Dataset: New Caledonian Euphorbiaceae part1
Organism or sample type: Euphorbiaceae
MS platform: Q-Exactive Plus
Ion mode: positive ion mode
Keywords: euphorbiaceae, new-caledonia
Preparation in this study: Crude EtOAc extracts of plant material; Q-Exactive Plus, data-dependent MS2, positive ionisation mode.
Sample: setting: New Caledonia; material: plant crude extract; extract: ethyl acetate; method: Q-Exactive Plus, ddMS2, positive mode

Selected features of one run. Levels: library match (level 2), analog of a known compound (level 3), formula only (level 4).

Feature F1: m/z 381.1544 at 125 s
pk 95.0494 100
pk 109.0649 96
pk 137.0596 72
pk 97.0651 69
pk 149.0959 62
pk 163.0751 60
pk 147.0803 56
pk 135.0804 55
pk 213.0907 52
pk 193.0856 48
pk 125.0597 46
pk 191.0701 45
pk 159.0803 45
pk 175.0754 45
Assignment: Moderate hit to Pretoxin, O1C2C1C1(O)C3C(=O)OC(C3C(=C)C)C(O)C1(C)C21CC(C(C)O)C(=O)O1; C19H24O8 as [M+H]+. The formula is firmer than the structure. Class: Lactones.
Fragment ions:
- 95.0494 = C6H7O+
- 97.0651 = C6H9O+
- 109.0649 = C7H9O+
- 125.0597 = C7H9O2+
- 135.0804 = C9H11O+
- 137.0596 = C8H9O2+
- 147.0803 = C10H11O+
- 149.0959 = C10H13O+
- 159.0803 = C11H11O+
- 163.0751 = C10H11O2+
- 175.0754 = C11H11O2+
- 193.0856 = C11H13O3+
- 213.0907 = C14H13O2+

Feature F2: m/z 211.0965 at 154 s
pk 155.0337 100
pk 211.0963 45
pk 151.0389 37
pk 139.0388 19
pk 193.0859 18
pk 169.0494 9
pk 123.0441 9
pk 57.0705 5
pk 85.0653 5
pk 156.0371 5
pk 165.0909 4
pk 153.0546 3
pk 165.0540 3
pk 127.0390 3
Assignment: C11H14O4, [M+H]+: phlorisovalerophenone or an isomer (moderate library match). CC(C)CC(=O)c1c(O)cc(O)cc1O. Belongs to Organic oxygen compounds / Organooxygen compounds.
Fragment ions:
- 123.0441 = C7H7O2+ loss of C4H8O2
- 127.0390 = C6H7O3+ loss of C5H8O
- 139.0388 = C7H7O3+ loss of C4H8O
- 151.0389 = C8H7O3+ loss of C3H8O
- 153.0546 = C8H9O3+ loss of C3H6O
- 155.0337 = C7H7O4+ loss of C4H8
- 165.0540 = C9H9O3+ loss of C2H6O
- 165.0909 = C10H13O2+ loss of CH2O2
- 169.0494 = C8H9O4+ loss of C3H6
- 193.0859 = C11H13O3+ loss of H2O
- 211.0963 = precursor

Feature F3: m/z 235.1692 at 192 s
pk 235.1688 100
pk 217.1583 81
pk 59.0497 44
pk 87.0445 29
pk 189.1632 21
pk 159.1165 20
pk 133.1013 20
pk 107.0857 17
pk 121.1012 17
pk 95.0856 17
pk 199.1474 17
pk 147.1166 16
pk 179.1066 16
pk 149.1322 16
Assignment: C15H22O2, [M+H]+: Valerenic acid or an isomer (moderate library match). C(=O)(O)C(C)=CC1CCC(C)C2CCC(C)=C12. Compound class: Prenol lipids.
Fragment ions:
- 87.0445 = C4H7O2+
- 95.0856 = C7H11+
- 107.0857 = C8H11+
- 179.1066 = C11H15O2+ loss of C4H8
- 189.1632 = C14H21+ loss of CH2O2
- 199.1474 = C15H19+ loss of 2 H2O
- 217.1583 = C15H21O+ loss of H2O
- 235.1688 = precursor

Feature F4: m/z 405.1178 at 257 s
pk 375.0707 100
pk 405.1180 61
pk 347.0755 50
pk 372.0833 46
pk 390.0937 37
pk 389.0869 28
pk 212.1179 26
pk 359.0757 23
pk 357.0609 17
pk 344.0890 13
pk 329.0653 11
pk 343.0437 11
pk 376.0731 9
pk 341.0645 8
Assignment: C20H20O9, [M+H]+: 5,7-dihydroxy-3,6-dimethoxy-2-(3,4,5-trimethoxyphenyl)-4H-chromen-4-one or an isomer (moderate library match). COc1cc(-c2oc3cc(O)c(OC)c(O)c3c(=O)c2OC)cc(OC)c1OC. Compound class: Flavonoids.
Fragment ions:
- 329.0653 = C17H13O7+ loss of C3H8O2
- 341.0645 = C18H13O7+ loss of C2H8O2
- 343.0437 = C17H11O8+ loss of C3H10O
- 347.0755 = C17H15O8+ loss of C3H6O
- 357.0609 = C18H13O8+ loss of C2H8O
- 359.0757 = C18H15O8+ loss of C2H6O
- 372.0833 = C19H16O8+•
- 375.0707 = C18H15O9+ loss of C2H6
- 389.0869 = C19H17O9+ loss of CH4
- 390.0937 = C19H18O9+•
- 405.1180 = precursor

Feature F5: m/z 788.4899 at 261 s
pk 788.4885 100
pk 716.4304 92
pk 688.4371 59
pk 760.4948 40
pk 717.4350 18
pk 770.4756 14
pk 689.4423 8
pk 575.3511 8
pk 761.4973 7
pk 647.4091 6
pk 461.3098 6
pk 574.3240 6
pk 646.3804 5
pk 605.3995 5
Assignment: [M+Na]+ of C38H67N7O9. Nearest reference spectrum Comptonellin D, C=CC(C)CC1NC(=O)C(CC(C)CO)N(C)C(=O)C(C)N(C)C(=O)C(C(C)CC)NC(=O)C(C(O)C(C)C)NC(=O)C(C)N(C)C(=O)C(C)N(C)C1=O; the fit is partial, so an isomer is as likely.
Fragment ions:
- 574.3240 = C29H44N5O7+
- 605.3995 = C29H54N6NaO6+
- 647.4091 = C31H56N6NaO7+
- 716.4304 = C34H59N7NaO8+ loss of C4H8O
- 760.4948 = C37H67N7NaO8+ loss of CO
- 788.4885 = precursor
